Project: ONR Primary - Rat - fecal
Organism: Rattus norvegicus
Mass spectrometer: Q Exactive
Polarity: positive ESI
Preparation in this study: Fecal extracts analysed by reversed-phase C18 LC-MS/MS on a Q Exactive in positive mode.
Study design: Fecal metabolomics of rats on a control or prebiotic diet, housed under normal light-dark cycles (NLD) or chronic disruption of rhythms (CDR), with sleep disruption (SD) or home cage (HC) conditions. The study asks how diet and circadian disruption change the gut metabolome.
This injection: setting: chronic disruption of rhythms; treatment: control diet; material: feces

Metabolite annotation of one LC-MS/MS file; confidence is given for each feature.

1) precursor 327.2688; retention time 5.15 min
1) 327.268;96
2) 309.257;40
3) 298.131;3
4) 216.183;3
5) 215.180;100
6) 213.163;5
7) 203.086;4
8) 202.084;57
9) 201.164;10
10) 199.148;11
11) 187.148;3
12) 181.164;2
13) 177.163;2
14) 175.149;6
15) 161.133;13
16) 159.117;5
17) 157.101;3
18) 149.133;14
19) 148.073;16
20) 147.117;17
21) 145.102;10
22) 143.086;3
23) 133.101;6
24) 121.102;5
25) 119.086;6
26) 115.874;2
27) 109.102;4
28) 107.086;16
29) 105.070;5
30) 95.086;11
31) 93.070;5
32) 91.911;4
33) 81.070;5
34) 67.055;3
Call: Composition C23H35O+; not identified further. Class: Steroids and steroid derivatives. Confidence 1.00.
Peak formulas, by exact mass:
m/z 327.268 C23H35O+ precursor
m/z 309.257 C23H33+ (loss of H2O)
m/z 215.180 C16H23+
m/z 201.164 C15H21+
m/z 199.148 C15H19+
m/z 175.149 C13H19+
m/z 161.133 C12H17+
m/z 159.117 C12H15+
m/z 149.133 C11H17+
m/z 147.117 C11H15+
m/z 145.102 C11H13+
m/z 133.101 C10H13+
m/z 121.102 C9H13+
m/z 119.086 C9H11+
m/z 109.102 C8H13+
m/z 107.086 C8H11+
m/z 105.070 C8H9+
m/z 95.086 C7H11+
m/z 93.070 C7H9+
m/z 81.070 C6H9+
Structure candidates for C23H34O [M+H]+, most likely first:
C=C1C=CCC23CCC4C(CCC5CC(O)CCC54C)C2CCC13 (7%)
C#CC(C)C1CCC2C3CC=C4CC(O)CCC4(C)C3CCC12C (6%)
CC1CC(O)CC2CCC3=C4CCC5CCCCC5C4=CCC3C12 (3%)
other (84%)

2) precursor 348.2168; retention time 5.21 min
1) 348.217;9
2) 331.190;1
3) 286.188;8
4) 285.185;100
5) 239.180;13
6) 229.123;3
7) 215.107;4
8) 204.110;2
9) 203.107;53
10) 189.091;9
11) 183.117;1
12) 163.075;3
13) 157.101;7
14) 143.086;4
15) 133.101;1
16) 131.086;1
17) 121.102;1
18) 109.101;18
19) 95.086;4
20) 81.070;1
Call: Ion C20H30NO4+, likely [M+NH4]+ of C20H26O4; structure open. Class: Prenol lipids. Confidence 0.99.
Peak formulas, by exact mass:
m/z 348.217 C20H30NO4+ precursor
m/z 285.185 C19H25O2+ (loss of CH5NO2)
m/z 239.180 C18H23+
m/z 215.107 C14H15O2+
m/z 203.107 C13H15O2+
m/z 189.091 C12H13O2+
m/z 157.101 C12H13+
m/z 109.101 C8H13+
m/z 95.086 C7H11+
Structure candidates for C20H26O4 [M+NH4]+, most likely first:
CC(C(=O)O)c1ccc2c(c1)CCC1C(C)(C(=O)O)CCCC21C (36%)
other (64%)

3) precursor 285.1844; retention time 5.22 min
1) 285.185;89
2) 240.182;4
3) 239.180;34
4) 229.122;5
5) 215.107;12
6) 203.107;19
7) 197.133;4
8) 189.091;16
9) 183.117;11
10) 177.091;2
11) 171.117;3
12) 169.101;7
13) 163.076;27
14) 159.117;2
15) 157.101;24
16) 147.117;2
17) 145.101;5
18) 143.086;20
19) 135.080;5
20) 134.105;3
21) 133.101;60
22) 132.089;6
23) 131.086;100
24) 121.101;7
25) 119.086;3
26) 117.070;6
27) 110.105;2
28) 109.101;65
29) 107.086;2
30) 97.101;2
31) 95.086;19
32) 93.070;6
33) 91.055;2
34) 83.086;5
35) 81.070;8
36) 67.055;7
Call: Composition C19H25O2+; not identified further. Confidence 1.00.
Peak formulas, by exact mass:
m/z 285.185 C19H25O2+ precursor
m/z 239.180 C18H23+ (loss of CH2O2)
m/z 229.122 C15H17O2+ (loss of C4H8)
m/z 215.107 C14H15O2+ (loss of C5H10)
m/z 203.107 C13H15O2+ (loss of C6H10)
m/z 197.133 C15H17+ (loss of C4H8O2)
m/z 189.091 C12H13O2+ (loss of C7H12)
m/z 183.117 C14H15+
m/z 169.101 C13H13+
m/z 163.076 C10H11O2+
m/z 157.101 C12H13+
m/z 145.101 C11H13+
m/z 143.086 C11H11+
m/z 135.080 C9H11O+
m/z 133.101 C10H13+
m/z 131.086 C10H11+
m/z 121.101 C9H13+
m/z 117.070 C9H9+
m/z 109.101 C8H13+
m/z 95.086 C7H11+
m/z 93.070 C7H9+
m/z 83.086 C6H11+
m/z 81.070 C6H9+
m/z 67.055 C5H7+

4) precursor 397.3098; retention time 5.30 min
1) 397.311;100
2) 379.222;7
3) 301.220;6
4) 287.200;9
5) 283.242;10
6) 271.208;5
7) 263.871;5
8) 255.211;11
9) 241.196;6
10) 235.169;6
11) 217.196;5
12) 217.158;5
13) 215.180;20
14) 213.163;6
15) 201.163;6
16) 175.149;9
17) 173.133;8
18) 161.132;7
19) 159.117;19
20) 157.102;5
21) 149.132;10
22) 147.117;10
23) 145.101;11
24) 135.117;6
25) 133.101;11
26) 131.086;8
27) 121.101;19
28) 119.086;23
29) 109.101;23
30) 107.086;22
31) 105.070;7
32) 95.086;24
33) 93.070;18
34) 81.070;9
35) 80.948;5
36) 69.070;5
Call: Composition C27H41O2+; not identified further. Confidence 0.98.
Peak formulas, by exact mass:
m/z 397.311 C27H41O2+ precursor
m/z 287.200 C19H27O2+
m/z 283.242 C21H31+
m/z 255.211 C19H27+
m/z 241.196 C18H25+
m/z 235.169 C15H23O2+
m/z 217.158 C15H21O+
m/z 215.180 C16H23+
m/z 213.163 C16H21+
m/z 201.163 C15H21+
m/z 175.149 C13H19+
m/z 173.133 C13H17+
m/z 161.132 C12H17+
m/z 159.117 C12H15+
m/z 157.102 C12H13+
m/z 149.132 C11H17+
m/z 147.117 C11H15+
m/z 145.101 C11H13+
m/z 135.117 C10H15+
m/z 133.101 C10H13+
m/z 131.086 C10H11+
m/z 121.101 C9H13+
m/z 119.086 C9H11+
m/z 109.101 C8H13+
m/z 107.086 C8H11+
m/z 105.070 C8H9+
m/z 95.086 C7H11+
m/z 93.070 C7H9+
m/z 81.070 C6H9+
m/z 69.070 C5H9+

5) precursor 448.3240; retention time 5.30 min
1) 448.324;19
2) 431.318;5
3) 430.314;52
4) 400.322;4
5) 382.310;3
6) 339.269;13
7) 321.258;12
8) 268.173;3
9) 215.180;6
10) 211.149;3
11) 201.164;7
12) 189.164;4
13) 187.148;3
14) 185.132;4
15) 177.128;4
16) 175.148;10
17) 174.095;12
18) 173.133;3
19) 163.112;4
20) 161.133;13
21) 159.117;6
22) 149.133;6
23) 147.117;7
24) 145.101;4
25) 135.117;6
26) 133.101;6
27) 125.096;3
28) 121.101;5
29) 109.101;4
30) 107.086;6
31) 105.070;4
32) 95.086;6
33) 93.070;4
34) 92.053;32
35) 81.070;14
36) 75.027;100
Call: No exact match. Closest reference: Met-CDCA, CSCCC(NC(=O)CCC(C)C1CCC2C3C(O)CC4CC(O)CCC4(C)C3CCC12C)C(=O)O ([M+H-H2O]+ 506.3299), shifted by -58.0055 (-C2H2O2). That gives C27H46NO2S+. The link is tentative.
Peak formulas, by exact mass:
m/z 448.324 C27H46NO2S+ precursor
m/z 430.314 C27H44NOS+ (loss of H2O)
m/z 400.322 C26H42NO2+ (loss of CH4S)
m/z 382.310 C26H40NO+ (loss of CH6OS)
m/z 339.269 C24H35O+
m/z 321.258 C24H33+
m/z 215.180 C16H23+
m/z 211.149 C16H19+
m/z 201.164 C15H21+
m/z 189.164 C14H21+
m/z 185.132 C14H17+
m/z 177.128 C12H17O+
m/z 175.148 C13H19+
m/z 174.095 C8H16NOS+
m/z 173.133 C13H17+
m/z 163.112 C11H15O+
m/z 161.133 C12H17+
m/z 159.117 C12H15+
m/z 149.133 C11H17+
m/z 147.117 C11H15+
m/z 145.101 C11H13+
m/z 135.117 C10H15+
m/z 133.101 C10H13+
m/z 125.096 C8H13O+
m/z 121.101 C9H13+
m/z 109.101 C8H13+
m/z 107.086 C8H11+
m/z 95.086 C7H11+
m/z 93.070 C7H9+
m/z 92.053 C3H10NS+
m/z 81.070 C6H9+
m/z 75.027 C3H7S+

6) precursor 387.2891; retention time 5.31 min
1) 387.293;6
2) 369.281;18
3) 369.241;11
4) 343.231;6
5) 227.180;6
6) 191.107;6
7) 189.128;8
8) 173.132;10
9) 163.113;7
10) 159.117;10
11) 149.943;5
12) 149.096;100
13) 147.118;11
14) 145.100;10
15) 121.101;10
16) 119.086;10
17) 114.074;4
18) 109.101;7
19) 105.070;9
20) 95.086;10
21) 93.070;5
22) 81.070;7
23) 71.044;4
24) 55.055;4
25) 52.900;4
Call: Composition C25H39O3+; not identified further. Confidence 0.99.
Peak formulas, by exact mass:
m/z 387.293 C25H39O3+ precursor
m/z 369.281 C25H37O2+ (loss of H2O)
m/z 227.180 C17H23+
m/z 191.107 C12H15O2+
m/z 189.128 C13H17O+
m/z 173.132 C13H17+
m/z 163.113 C11H15O+
m/z 159.117 C12H15+
m/z 149.096 C10H13O+
m/z 147.118 C11H15+
m/z 145.100 C11H13+
m/z 121.101 C9H13+
m/z 119.086 C9H11+
m/z 109.101 C8H13+
m/z 105.070 C8H9+
m/z 95.086 C7H11+
m/z 93.070 C7H9+
m/z 81.070 C6H9+

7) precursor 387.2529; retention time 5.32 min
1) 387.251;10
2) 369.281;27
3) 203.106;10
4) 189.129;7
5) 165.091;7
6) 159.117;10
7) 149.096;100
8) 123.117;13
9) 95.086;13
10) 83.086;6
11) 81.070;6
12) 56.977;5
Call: Composition C24H35O4+; not identified further. Confidence 0.95.
Peak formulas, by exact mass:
m/z 387.251 C24H35O4+ precursor
m/z 203.106 C13H15O2+
m/z 165.091 C10H13O2+
m/z 159.117 C12H15+
m/z 149.096 C10H13O+
m/z 123.117 C9H15+
m/z 95.086 C7H11+
m/z 83.086 C6H11+
m/z 81.070 C6H9+
Structure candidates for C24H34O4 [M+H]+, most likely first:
CC(=O)C1CC(=O)C2(C)C3=C(C(=O)CC12C)C1(C)CCCC(C)(C)C1CC3O (in silico) (7%)
CC(C=CC1=C(C)CCCC1(C)C)=CC=CC(C)=CCC(CC(=O)O)C(=O)O (5%)
other (88%)

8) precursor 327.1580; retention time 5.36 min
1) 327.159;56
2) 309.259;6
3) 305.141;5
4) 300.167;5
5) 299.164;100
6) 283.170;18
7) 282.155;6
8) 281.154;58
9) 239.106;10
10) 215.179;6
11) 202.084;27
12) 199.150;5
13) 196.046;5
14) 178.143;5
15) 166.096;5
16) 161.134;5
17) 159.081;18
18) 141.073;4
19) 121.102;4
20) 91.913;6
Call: Composition C20H23O4+; not identified further. Confidence 1.00.
Peak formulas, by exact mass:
m/z 327.159 C20H23O4+ precursor
m/z 299.164 C19H23O3+ (loss of CO)
m/z 283.170 C19H23O2+ (loss of CO2)
m/z 281.154 C19H21O2+ (loss of CH2O2)
m/z 239.106 C16H15O2+ (loss of C4H8O2)
m/z 159.081 C11H11O+
m/z 121.102 C9H13+
Structure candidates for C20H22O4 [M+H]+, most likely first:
triptonolide, CC(C)c1ccc2c(c1O)C(=O)CC1C3=C(CCC21C)C(=O)OC3 (23%)
CC(C)C1=CC2=CC3OC(=O)C4(C)CCC=C(C2=C(O)C1=O)C34C (11%)
CC(C)c1cc2c(cc1O)C1(C)CCCC3(C)C(=O)OC(=C31)C2=O (9%)
Triptoquinonide, CC(C)C1=CC(=O)C2=C(CCC3C4=C(CCC23C)C(=O)OC4)C1=O (5%)
other (52%)
